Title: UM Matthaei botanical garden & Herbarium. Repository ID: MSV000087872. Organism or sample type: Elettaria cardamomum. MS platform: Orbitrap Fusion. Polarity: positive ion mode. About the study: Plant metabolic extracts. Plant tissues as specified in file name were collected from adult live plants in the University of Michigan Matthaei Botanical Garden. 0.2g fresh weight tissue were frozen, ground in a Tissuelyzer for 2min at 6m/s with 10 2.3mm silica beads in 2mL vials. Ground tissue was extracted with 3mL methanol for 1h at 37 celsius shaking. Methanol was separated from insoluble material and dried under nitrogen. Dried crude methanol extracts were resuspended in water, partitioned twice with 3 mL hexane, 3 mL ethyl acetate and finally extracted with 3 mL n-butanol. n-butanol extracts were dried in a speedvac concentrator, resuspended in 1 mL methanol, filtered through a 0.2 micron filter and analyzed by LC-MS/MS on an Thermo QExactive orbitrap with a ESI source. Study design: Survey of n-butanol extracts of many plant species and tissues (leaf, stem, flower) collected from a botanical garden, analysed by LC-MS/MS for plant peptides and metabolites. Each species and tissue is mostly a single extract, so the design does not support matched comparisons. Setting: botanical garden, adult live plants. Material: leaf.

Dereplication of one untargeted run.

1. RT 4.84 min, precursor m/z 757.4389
69.0705 5 C5H9+
85.0290 9 C4H5O2+
97.0288 5 C5H5O2+
109.0651 7 C7H9O+
115.0757 15 C6H11O2+
127.0393 7 C6H7O3+
143.0855 5 C11H11+
145.0495 6 C6H9O4+
145.1010 6 C11H13+
147.1169 16 C11H15+
167.1070 10 C10H15O2+
171.1170 3
177.0542 5 C10H9O3+
243.2110 14 C18H27+
253.1950 53 C19H25+
255.2095 3
271.2055 75 C19H27O+
283.2399 3
289.2164 44 C19H29O2+
379.2999 4 C27H39O+
397.3101 6 C27H41O2+
415.3201 4 C27H43O3+
433.2572 4 C25H37O6+
451.2688 100 C25H39O7+
595.3827 22 C33H55O9+
757.4373 8 C39H65O14+ (precursor)
What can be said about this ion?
Likely formula C39H64O14 ([M+H]+, ion C39H65O14+). Likely class: Steroids and steroid derivatives.

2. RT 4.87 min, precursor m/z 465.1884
166.0501 4 C8H8NO3+
272.1157 6
285.1234 100 C16H17N2O3+
303.0511 5 C15H11O7+
303.1338 58 C16H19N2O4+
429.1653 22 C22H25N2O7+
447.1763 29 C22H27N2O8+
465.1851 25 C22H29N2O9+ (precursor)
Identity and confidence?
Likely formula C22H28N2O9 ([M+H]+, ion C22H29N2O9+).

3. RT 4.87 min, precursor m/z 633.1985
82.8719 4
106.8681 3
123.0445 3
127.0393 4 C6H7O3+
135.0439 4
139.0390 24 C7H7O3+
147.0442 5 C9H7O2+
163.0388 34 C9H7O3+
177.0535 3
181.0860 100 C10H13O3+
193.0860 4
193.9704 4
221.0805 6 C12H13O4+
283.0600 8 C16H11O5+
297.1090 3
301.0717 10 C16H13O6+
325.1068 10 C19H17O5+
329.1036 6 C18H17O6+
341.1024 8 C19H17O6+
343.1175 15 C19H19O6+
463.1411 6 C26H23O8+
Which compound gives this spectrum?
Likely formula C34H32O12 ([M+H]+, ion C34H33O12+).

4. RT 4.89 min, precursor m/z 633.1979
123.0442 7 C7H7O2+
135.0446 12 C8H7O2+
139.0391 41 C7H7O3+
147.0441 6 C9H7O2+
163.0389 38 C9H7O3+
166.9117 7
181.0861 100 C10H13O3+
211.0762 5 C14H11O2+
211.8462 6
221.0820 9 C12H13O4+
283.0597 11 C16H11O5+
301.0705 16 C16H13O6+
301.1025 5 C24H13+
309.0431 6
325.1076 10 C19H17O5+
341.1016 8 C19H17O6+
343.1173 11 C19H19O6+
363.3625 7
458.0063 6
463.1388 10 C26H23O8+
What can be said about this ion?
Likely formula C34H32O12 ([M+H]+, ion C34H33O12+).

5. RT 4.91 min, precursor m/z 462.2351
69.0342 16 C4H5O+
85.0290 23 C4H5O2+
87.0446 30 C4H7O2+
91.0547 23 C7H7+
97.0289 41 C5H5O2+
115.0393 100 C5H7O3+
127.0394 9 C6H7O3+
133.0497 100 C5H9O4+
133.1013 80 C10H13+
145.0496 17 C6H9O4+
150.0762 13 C5H12NO4+
163.0604 6 C6H11O5+
177.0547 3
241.0705 4
259.0810 5 C11H15O7+
277.0915 4 C11H17O8+
295.1028 3
388.2228 4
Which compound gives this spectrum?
Likely formula C21H32O10 ([M+NH4]+, ion C21H36NO10+).
Structure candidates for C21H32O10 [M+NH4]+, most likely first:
  CC(C)c1ccc(COC2OC(COC3OCC(O)(CO)C3O)C(O)C(O)C2O)cc1 (in silico) 0.15
  CC(C)c1ccc(COC2OC(COC3OCC(O)C(O)C3O)C(O)C(O)C2O)cc1 0.11
  something else 0.74

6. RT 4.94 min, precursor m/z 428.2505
69.0342 18 C4H5O+
85.0290 45 C4H5O2+
87.0446 31 C4H7O2+
91.0396 3
97.0288 35 C5H5O2+
109.0288 3
115.0393 92 C5H7O3+
127.0392 20 C6H7O3+
133.0497 100 C5H9O4+
145.0496 49 C6H9O4+
150.0762 10 C5H12NO4+
163.0602 21 C6H11O5+
169.0498 3
241.0705 4
259.0817 4
277.0908 5
Best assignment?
Likely formula C18H34O10 ([M+NH4]+, ion C18H38NO10+). Likely class: Fatty Acyls.

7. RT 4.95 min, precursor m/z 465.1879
82.9389 3
97.0291 4
164.0703 3
272.1146 5
285.1234 100 C16H17N2O3+
303.1339 33 C16H19N2O4+
429.1651 18 C22H25N2O7+
447.1763 32 C22H27N2O8+
465.1872 22 C22H29N2O9+ (precursor)
Best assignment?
Likely formula C22H28N2O9 ([M+H]+, ion C22H29N2O9+).

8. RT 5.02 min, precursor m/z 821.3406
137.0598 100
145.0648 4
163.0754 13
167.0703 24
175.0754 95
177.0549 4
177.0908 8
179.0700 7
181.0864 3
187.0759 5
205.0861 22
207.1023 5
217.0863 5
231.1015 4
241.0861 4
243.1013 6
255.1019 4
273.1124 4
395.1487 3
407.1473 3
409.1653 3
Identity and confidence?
No confident match or formula.

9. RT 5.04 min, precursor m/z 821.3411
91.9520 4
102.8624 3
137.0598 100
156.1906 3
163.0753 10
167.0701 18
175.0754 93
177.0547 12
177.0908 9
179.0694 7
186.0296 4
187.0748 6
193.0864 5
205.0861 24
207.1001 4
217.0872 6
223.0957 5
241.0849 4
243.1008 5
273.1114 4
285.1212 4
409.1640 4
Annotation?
No confident match or formula.

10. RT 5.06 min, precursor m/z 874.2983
109.0288 5 C6H5O2+
127.0392 11 C6H7O3+
145.0285 3
177.0547 100 C10H9O3+
195.0647 5 C10H11O4+
231.0500 4 C9H11O7+
533.1315 3
569.1510 24 C25H29O15+
Best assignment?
Likely formula C38H48O22 ([M+NH4]+, ion C38H52NO22+). Likely class: Organooxygen compounds.

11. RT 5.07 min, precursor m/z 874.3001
109.0288 6 C6H5O2+
127.0392 13 C6H7O3+
145.0287 5 C9H5O2+
177.0547 100 C10H9O3+
195.0652 5 C10H11O4+
231.0498 4
569.1505 24 C25H29O15+
What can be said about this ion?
Likely formula C38H48O22 ([M+NH4]+, ion C38H52NO22+). Likely class: Organooxygen compounds.

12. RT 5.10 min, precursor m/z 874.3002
109.0288 4 C6H5O2+
127.0393 12 C6H7O3+
177.0547 100 C10H9O3+
195.0652 5 C10H11O4+
533.1308 3
569.1502 20 C25H29O15+
641.1859 4
What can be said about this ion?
Likely formula C38H48O22 ([M+NH4]+, ion C38H52NO22+). Likely class: Organooxygen compounds.

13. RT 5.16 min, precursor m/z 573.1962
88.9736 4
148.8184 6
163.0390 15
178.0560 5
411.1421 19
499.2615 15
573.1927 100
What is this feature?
Not annotated.

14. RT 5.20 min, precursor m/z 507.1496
177.0547 5 C10H9O3+
403.0945 4
403.1413 4 C21H23O8+
421.1464 38 C19H26NaO9+
447.0897 4
463.1576 100 C21H28NaO10+
507.1475 60 C22H28NaO12+ (precursor)
Identity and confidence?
Likely formula C22H28O12 ([M+Na]+, ion C22H28NaO12+). Likely class: Cinnamic acids and derivatives.

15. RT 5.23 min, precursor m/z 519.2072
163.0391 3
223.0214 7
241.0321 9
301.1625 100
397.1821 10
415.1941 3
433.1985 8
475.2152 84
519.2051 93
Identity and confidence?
No confident match or formula.

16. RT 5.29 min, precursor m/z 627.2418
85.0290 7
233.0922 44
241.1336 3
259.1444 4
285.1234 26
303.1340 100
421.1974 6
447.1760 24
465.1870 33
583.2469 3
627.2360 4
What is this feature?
Unknown.

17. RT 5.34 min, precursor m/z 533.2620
69.0341 6 C4H5O+
81.0341 5 C5H5O+
85.0290 63 C4H5O2+
91.0396 5 C3H7O3+
97.0288 18 C5H5O2+
99.0442 4
109.0286 14 C6H5O2+
127.0392 32 C6H7O3+
135.0806 14 C9H11O+
135.1170 4 C10H15+
145.0289 5 C9H5O2+
145.0495 49 C6H9O4+
163.0601 5 C6H11O5+
165.1277 21 C11H17O+
175.1481 4 C13H19+
177.0546 45 C10H9O3+
191.1431 100 C13H19O+
193.1588 13 C13H21O+
207.1377 4
209.1537 15 C13H21O2+
285.0764 6 C16H13O5+
357.0823 8
371.2062 10 C19H31O7+
533.2540 28 C25H41O12+ (precursor)
Annotation?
Composition C25H41O12+; not identified further.

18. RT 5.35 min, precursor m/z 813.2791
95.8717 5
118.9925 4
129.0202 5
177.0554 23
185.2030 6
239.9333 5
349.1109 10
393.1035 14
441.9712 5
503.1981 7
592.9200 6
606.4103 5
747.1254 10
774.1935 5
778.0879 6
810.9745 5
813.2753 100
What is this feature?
Not annotated.

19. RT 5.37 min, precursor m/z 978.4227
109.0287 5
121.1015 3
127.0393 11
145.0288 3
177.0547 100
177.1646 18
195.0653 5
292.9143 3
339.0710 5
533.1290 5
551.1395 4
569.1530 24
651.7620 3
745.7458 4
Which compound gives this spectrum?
No annotation.

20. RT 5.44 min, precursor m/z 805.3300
127.0391 8 C6H7O3+
158.8784 6
177.0541 50 C10H9O3+
337.1193 17
357.1452 24 C19H21N2O5+
369.1453 11 C20H21N2O5+
391.8701 7
464.9123 6
490.2018 14
520.2079 84 C28H30N3O7+
521.2172 11
522.2230 100 C28H32N3O7+
534.7640 7
643.2737 12
Identity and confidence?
Likely formula C41H48N4O13 ([M+H]+, ion C41H49N4O13+). Likely class: Tetrapyrroles and derivatives.

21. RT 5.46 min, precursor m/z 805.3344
82.8676 3
100.9092 3
148.9169 4
166.0866 4 C9H12NO2+
177.0546 16 C10H9O3+
197.1238 3
274.7877 3
337.1183 13 C19H17N2O4+
355.1287 4
357.1446 20 C19H21N2O5+
363.8907 3
369.1448 9 C20H21N2O5+
392.4240 3
490.1977 15 C27H28N3O6+
520.2084 73 C28H30N3O7+
521.2159 6
522.2236 100 C28H32N3O7+
684.2767 9 C34H42N3O12+
689.6725 4
What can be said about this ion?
Likely formula C41H48N4O13 ([M+H]+, ion C41H49N4O13+). Likely class: Tetrapyrroles and derivatives.

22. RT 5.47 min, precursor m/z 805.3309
83.1125 4
141.1449 4
166.0867 5 C9H12NO2+
177.0553 25 C10H9O3+
188.2217 4
337.1176 20 C19H17N2O4+
355.1268 6
357.1437 27 C19H21N2O5+
369.1427 11
375.9916 4 C10H6N3O13+
488.1819 5 C27H26N3O6+
490.1985 20 C27H28N3O6+
520.2089 65 C28H30N3O7+
522.2230 100 C28H32N3O7+
611.2504 5
684.2790 11
What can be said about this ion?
Likely formula C41H48N4O13 ([M+H]+, ion C41H49N4O13+). Likely class: Tetrapyrroles and derivatives.
